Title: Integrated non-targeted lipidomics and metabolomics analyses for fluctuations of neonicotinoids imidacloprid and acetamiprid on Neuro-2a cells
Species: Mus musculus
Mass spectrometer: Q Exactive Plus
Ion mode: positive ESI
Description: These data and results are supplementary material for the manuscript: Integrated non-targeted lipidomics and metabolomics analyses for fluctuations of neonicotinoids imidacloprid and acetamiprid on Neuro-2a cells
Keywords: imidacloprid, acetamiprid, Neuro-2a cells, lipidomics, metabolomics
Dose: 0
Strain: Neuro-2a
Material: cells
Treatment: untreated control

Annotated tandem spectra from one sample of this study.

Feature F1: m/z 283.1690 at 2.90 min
89.060 10
105.070 4 C8H9+
119.086 9 C9H11+
121.065 6 C8H9O+
121.101 33 C9H13+
133.065 3 C9H9O+
133.086 4
133.101 18 C10H13+
147.117 43 C11H15+
148.120 4
175.112 46 C12H15O+
176.115 4
232.929 3
283.169 100 precursor
Identity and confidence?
Ion formula C19H23O2+; adduct and structure open. (p = 1.00)

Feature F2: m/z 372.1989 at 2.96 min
57.071 5 C4H9+
71.086 5 C5H11+
72.045 50 C3H6NO+
88.022 100 C3H6NS+
89.060 10
91.058 6 C4H11S+
101.060 9 C5H9O2+
111.044 6 C6H7O2+
129.055 18
147.065 22
177.127 5 C12H17O+
196.079 11 C10H14NOS+
208.079 13 C11H14NOS+
282.279 10
Best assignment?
Ion C22H30NO2S+, likely [M+H]+ of C22H29NO2S; structure open. (p = 0.93)

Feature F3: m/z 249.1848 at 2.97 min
79.055 2
133.101 3
150.068 30 C9H10O2+•
151.071 2
160.125 9
161.096 100 C11H13O+ (loss of C5H12O)
162.099 10
176.120 7
191.070 3
Annotation?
Ion formula C16H25O2+; adduct and structure open. (p = 0.96)

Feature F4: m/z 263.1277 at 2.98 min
55.055 13 C4H7+
69.034 81 C4H5O+
80.949 12
83.050 100 C5H7O+
85.029 66 C4H5O2+
87.045 12 C4H7O2+
99.045 16 C5H7O2+
107.086 16 C8H11+
111.044 44 C6H7O2+
119.086 22 C9H11+
129.055 40 C6H9O3+
135.081 42 C9H11O+
164.932 22
263.127 41 precursor
Which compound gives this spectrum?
Ion formula C15H19O4+; adduct and structure open. (p = 0.97)

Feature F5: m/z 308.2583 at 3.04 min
71.050 21 C4H7O+
95.086 12 C7H11+
109.102 12 C8H13+
114.092 11 C6H12NO+
128.107 12 C7H14NO+
137.096 20 C9H13O+
165.127 11 C11H17O+
238.217 100 C15H28NO+ (loss of C4H6O)
239.220 13
256.905 26
263.201 60 C17H27O2+ (loss of C2H7N)
264.204 11
274.915 31
308.259 37 precursor
Annotation?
Ion formula C19H34NO2+; adduct and structure open. (p = 0.94)

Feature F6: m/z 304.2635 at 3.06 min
72.045 10 C3H6NO+
90.977 2
105.070 2 C8H9+
114.091 2 C6H12NO+
121.101 2 C9H13+
135.117 2 C10H15+
147.117 3 C11H15+
156.139 3 C9H18NO+
170.154 8 C10H20NO+
184.170 2 C11H22NO+
248.201 5 C16H26NO+ (loss of C4H8)
262.218 2 C17H28NO+ (loss of C3H6)
274.906 2
304.264 100 precursor
What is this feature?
Ion formula C20H34NO+; adduct and structure open. (p = 0.98)

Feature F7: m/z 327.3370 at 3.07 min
72.081 3
80.948 4
82.946 4
89.060 12
98.985 27
133.086 6
174.992 2
232.928 3
250.939 4
296.295 100 C19H38NO+ (loss of CH5N)
297.298 17
310.310 17 C20H40NO+ (loss of NH3)
311.313 3
327.337 11 precursor
Annotation?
Ion C20H43N2O+, likely [M+H]+ of C20H42N2O; structure open. (p = 0.99).
Candidates for C20H42N2O [M+H]+, with the chance of each: N-[3-(methylamino)propyl]hexadecanamide, CCCCCCCCCCCCCCCC(=O)NCCCNC, p=0.24; CCCCCCCCCCCCCCCC(=O)N(C)CCCN (in silico), p=0.03; not listed, p=0.73

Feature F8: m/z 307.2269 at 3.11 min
71.086 13 C5H11+
81.070 14 C6H9+
90.977 18
95.086 19 C7H11+
99.081 23 C6H11O+
107.967 14
109.101 16 C8H13+
165.127 100 C11H17O+
173.132 14 C13H17+
238.217 38
256.905 28
263.201 24 C17H27O2+ (loss of C2H4O)
274.915 30
307.226 34 precursor
Best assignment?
Ion formula C19H31O3+; adduct and structure open. (p = 0.97)

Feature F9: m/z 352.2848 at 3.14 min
62.061 100 C2H8NO+
81.070 7 C6H9+
90.977 95
95.086 9 C7H11+
99.081 7 C6H11O+
107.967 17
109.101 8 C8H13+
123.117 6
165.127 11 C11H17O+
232.927 6
250.938 6
291.232 40 C19H31O2+ (loss of C2H7NO)
292.235 8
334.275 10 C21H36NO2+ (loss of H2O)
Which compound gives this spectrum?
Ion C21H38NO3+, likely [M+H]+ of C21H37NO3; structure open. (p = 0.96)

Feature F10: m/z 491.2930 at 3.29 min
57.071 98 C4H9+
89.060 21
90.977 16
133.086 13
149.096 78 C10H13O+
151.075 13 C9H11O2+
232.928 16
250.938 15
267.042 28 C12H12O5P+
323.104 100 C16H20O5P+
324.108 14
379.167 85 C20H28O5P+
380.171 15
435.230 14 C24H36O5P+ (loss of C4H8)
Identity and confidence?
Ion C28H44O5P+, likely [M+H]+ of C28H43O5P; structure open. (p = 0.92)

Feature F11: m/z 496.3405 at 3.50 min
57.071 10 C4H9+
71.086 13 C5H11+
80.949 3
85.102 11 C6H13+
86.097 9 C5H12N+
89.060 6
101.060 6 C5H9O2+
104.107 72 C5H14NO+
111.044 5 C6H7O2+
129.055 8 C6H9O3+
133.086 3
147.065 6 C6H11O4+
184.073 100 C5H15NO4P+
185.077 3
Identity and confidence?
[M+H]+ of LPC 16:0, C24H50NO7P (rule-based lipid annotation). Branching and the place of the chain on the backbone are not determined.

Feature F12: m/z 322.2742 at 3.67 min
71.086 25 C5H11+
81.071 15 C6H9+
83.086 17 C6H11+
95.086 23 C7H11+
97.102 18 C7H13+
99.081 31 C6H11O+
109.101 18 C8H13+
165.128 17 C11H17O+
175.148 17 C13H19+
198.149 15 C11H20NO2+
224.201 42 C14H26NO+ (loss of C6H10O)
291.232 100 C19H31O2+ (loss of CH5N)
292.236 18
322.275 22 precursor
Identity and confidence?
Ion formula C20H36NO2+; adduct and structure open. Class: Fatty Acyls. (p = 0.98)

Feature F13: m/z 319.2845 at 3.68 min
57.071 21 C4H9+
71.086 23 C5H11+
85.102 20 C6H13+
89.060 100
90.977 19
95.086 5
107.071 8 C4H11O3+
109.102 4
133.086 13
151.097 10 C6H15O4+
225.055 29
256.264 6
272.878 4
296.875 8
Annotation?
Tentative: Triethylene Glycol Monododecyl Ether (C18H38O4, [M+H]+), CCCCCCCCCCCCOCCOCCOCCO, or a close isomer. Branching and double-bond position are not determined by this spectrum.

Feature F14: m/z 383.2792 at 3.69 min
71.086 4
81.071 4
95.086 4
97.102 3
99.081 5 C6H11O+
107.086 3
109.065 5 C7H9O+
121.101 3
135.117 3
165.128 24 C11H17O+
235.169 11 C15H23O2+
291.232 100 C19H31O2+ (loss of C3H8O3)
292.235 16
309.242 3
Which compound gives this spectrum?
Ion C22H39O5+, likely [M+H]+ of C22H38O5; structure open. Class: Fatty Acyls. (p = 0.98).
Candidates for C22H38O5 [M+H]+, with the chance of each: CCCCCc1cc(C)c(CCCCCCCCC(=O)OCC(O)CO)o1 (in silico), p=0.08; CCCCc1oc(CCCCCCCCC(=O)OCC(O)CO)c(C)c1C (in silico), p=0.04; not listed, p=0.88

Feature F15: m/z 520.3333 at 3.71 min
80.949 10
87.045 11 C4H7O2+
89.060 100 C4H9O2+
90.977 11
105.070 8 C8H9+
107.071 6 C4H11O3+
107.967 6
133.086 60 C6H13O3+
174.128 22 C12H16N+
177.112 7 C8H17O4+
232.929 6
299.063 6
347.190 7
365.199 9
What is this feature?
Ion formula C22H50NO12+; adduct and structure open. Class: Organooxygen compounds. (p = 0.91)

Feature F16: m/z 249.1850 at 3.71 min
79.055 2
118.078 2
133.101 4
150.068 34 C9H10O2+•
151.071 3
160.125 11 C12H16+•
161.096 100 C11H13O+ (loss of C5H12O)
162.099 10
176.120 7
191.070 3
Best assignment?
Ion formula C16H25O2+; adduct and structure open. (p = 0.96)

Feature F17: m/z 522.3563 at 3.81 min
60.082 3
68.970 5
80.948 12
86.097 11 C5H12N+
89.060 13
90.977 8
104.107 66 C5H14NO+
105.070 9 C8H9+
107.967 4
133.086 10
184.073 100 C5H15NO4P+
185.077 3
220.935 3
232.928 3
What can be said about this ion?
LPC 18:1, C26H52NO7P, [M+H]+; lysophosphatidylcholine by its class-specific fragments.

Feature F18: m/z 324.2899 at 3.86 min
62.061 100 C2H8NO+
67.055 7 C5H7+
69.071 8 C5H9+
80.948 33
81.071 12 C6H9+
83.086 6 C6H11+
95.086 19 C7H11+
109.102 13 C8H13+
121.101 7 C9H13+
123.117 9
149.023 12
232.929 7
250.939 8
306.279 5 C20H36NO+ (loss of H2O)
What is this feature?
Lipid: NAE 18:2 (C20H37NO2, [M+H]+). The chain is known only by its carbons and double bonds.

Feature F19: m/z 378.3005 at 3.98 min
71.086 6 C5H11+
88.076 100 C4H10NO+
89.060 6
90.977 10
99.081 6 C6H11O+
133.086 4
165.128 4 C11H17O+
250.939 4
278.890 3
280.227 13 C17H30NO2+ (loss of C6H10O)
291.232 19 C19H31O2+ (loss of C4H9NO)
328.863 11
362.191 5
378.297 4
What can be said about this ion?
Ion formula C23H40NO3+; adduct and structure open. (p = 0.98)

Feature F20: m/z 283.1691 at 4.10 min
57.071 12 C4H9+
89.060 14
121.065 100 C8H9O+
121.101 11 C9H13+
122.068 7
133.101 6 C10H13+
147.117 14 C11H15+
149.096 4
161.096 7 C11H13O+
175.112 20 C12H15O+
177.127 4 C12H17O+
227.107 16 C15H15O2+ (loss of C4H8)
250.939 4
283.169 48 precursor
Annotation?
Ion formula C19H23O2+; adduct and structure open. (p = 0.98)

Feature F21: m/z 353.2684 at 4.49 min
69.071 11 C5H9+
71.086 12 C5H11+
81.071 16 C6H9+
90.977 24
95.086 20 C7H11+
97.102 11 C7H13+
99.081 12 C6H11O+
107.967 19
109.102 18 C8H13+
165.128 35 C11H17O+
234.961 14
235.170 13 C15H23O2+
291.232 100 C19H31O2+ (loss of C2H6O2)
292.236 19
Which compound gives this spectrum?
Ion C21H37O4+, likely [M+H]+ of C21H36O4; structure open. Class: Fatty Acyls. (p = 0.97).
Candidates for C21H36O4 [M+H]+, with the chance of each: CCCCCc1cc(C)c(CCCCCCCCC(=O)OCCO)o1 (in silico), p=0.15; CCCCc1oc(CCCCCCCCC(=O)OCCO)c(C)c1C (in silico), p=0.03; not listed, p=0.82

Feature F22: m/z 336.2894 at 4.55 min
71.086 21 C5H11+
72.045 9 C3H6NO+
99.081 34 C6H11O+
114.092 10 C6H12NO+
121.101 8 C9H13+
128.107 9 C7H14NO+
165.128 12 C11H17O+
168.138 8 C10H18NO+
212.165 11 C12H22NO2+
238.217 100 C15H28NO+ (loss of C6H10O)
239.220 13
291.232 65 C19H31O2+ (loss of C2H7N)
292.235 13
336.290 37 precursor
Identity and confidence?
Ion C21H38NO2+, likely [M+H]+ of C21H37NO2; structure open. (p = 0.73)

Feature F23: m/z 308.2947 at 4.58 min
69.071 57 C5H9+
72.045 75 C3H6NO+
81.071 61 C6H9+
83.086 75 C6H11+
95.086 73 C7H11+
97.102 57 C7H13+
109.102 50 C8H13+
114.092 45 C6H12NO+
128.107 63 C7H14NO+
142.123 56 C8H16NO+
156.139 42 C9H18NO+
256.905 57
274.915 63
308.295 100 precursor
What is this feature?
Ion formula probably C20H38NO+. (p = 0.69)

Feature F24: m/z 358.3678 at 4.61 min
80.949 12
89.060 6
90.977 12
91.058 11
103.039 4
107.967 4
133.086 4
278.887 4
296.295 66 C19H38NO+ (loss of C3H10O)
296.331 20 C20H42N+ (loss of C2H6O2)
297.298 16
297.334 4
328.865 5
358.368 100 precursor
What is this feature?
Ion formula C22H48NO2+; adduct and structure open. (p = 1.00)

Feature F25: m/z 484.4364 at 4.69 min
62.061 6 C2H8NO+
73.029 24 C3H5O2+
84.081 5 C5H10N+
85.102 5 C6H13+
102.092 11 C5H12NO+
103.076 7 C5H11O2+
123.117 12
129.091 9 C7H13O2+
283.263 29 C18H35O2+
284.267 4
300.290 10 C18H38NO2+
340.321 100 C21H42NO2+
341.324 17
484.436 17 precursor
Best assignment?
Ion formula probably C29H58NO4+. (p = 0.59)

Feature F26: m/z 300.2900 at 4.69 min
57.071 5 C4H9+
62.061 100 C2H8NO+
71.086 7 C5H11+
85.102 6 C6H13+
89.060 6
95.086 6 C7H11+
109.101 5 C8H13+
123.117 4
234.961 12
240.232 11
245.079 5
250.916 5
282.279 8
283.262 16
Best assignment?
C18H37NO2, seen as [M+H]+. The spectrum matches Palmitoylethanolamide, CCCCCCCCCCCCCCCC(=O)NCCO (MSI level 2). The spectrum does not place double bonds or branches. Compound class: Carboximidic acids and derivatives.

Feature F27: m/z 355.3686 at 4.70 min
83.086 6 C6H11+
90.977 8
91.058 18
95.086 5 C7H11+
97.102 8 C7H13+
109.102 5 C8H13+
111.117 5 C8H15+
234.961 4
285.010 7
324.326 100 C21H42NO+ (loss of CH5N)
325.329 20
328.863 5
338.342 15 C22H44NO+ (loss of NH3)
355.369 11 precursor
What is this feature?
Ion C22H47N2O+, likely [M+H]+ of C22H46N2O; structure open. (p = 0.96).
Candidates for C22H46N2O [M+H]+, with the chance of each: N-[3-(methylamino)propyl]octadecanamide, CCCCCCCCCCCCCCCCCC(=O)NCCCNC, p=0.18; not listed, p=0.82

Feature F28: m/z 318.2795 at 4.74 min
71.086 3
81.071 4
87.045 6
90.977 8
91.055 100 C7H7+
92.058 5
95.086 6 C7H11+
109.101 5 C8H13+
123.117 3
211.206 5 C14H27O+
225.055 14
256.261 4
266.892 5
318.275 30
What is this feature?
Ion formula C21H36NO+; adduct and structure open. (p = 0.92)

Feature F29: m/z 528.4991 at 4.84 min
57.071 67 C4H9+
71.086 86 C5H11+
80.949 85
84.081 29
85.102 92 C6H13+
89.060 100
90.977 61
101.060 39 C5H9O2+
105.070 45 C8H9+
107.967 42
111.044 33 C6H7O2+
129.055 69 C6H9O3+
133.086 33
147.065 68 C6H11O4+
What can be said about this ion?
Ion formula C32H66NO4+; adduct and structure open. Another ion of the same compound would help confirm this. (p = 0.90)

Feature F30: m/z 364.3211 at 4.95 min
57.071 7 C4H9+
71.086 6 C5H11+
74.097 100 C4H12N+
75.100 3
95.086 3
99.081 9 C6H11O+
165.127 3
175.148 3
184.133 4 C10H18NO2+
266.248 18 C17H32NO+ (loss of C6H10O)
267.251 3
291.232 19 C19H31O2+ (loss of C4H11N)
292.235 4
364.322 7 precursor
Identity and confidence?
Ion C23H42NO2+, likely [M+H]+ of C23H41NO2; structure open. Class: Fatty Acyls. (p = 0.92)
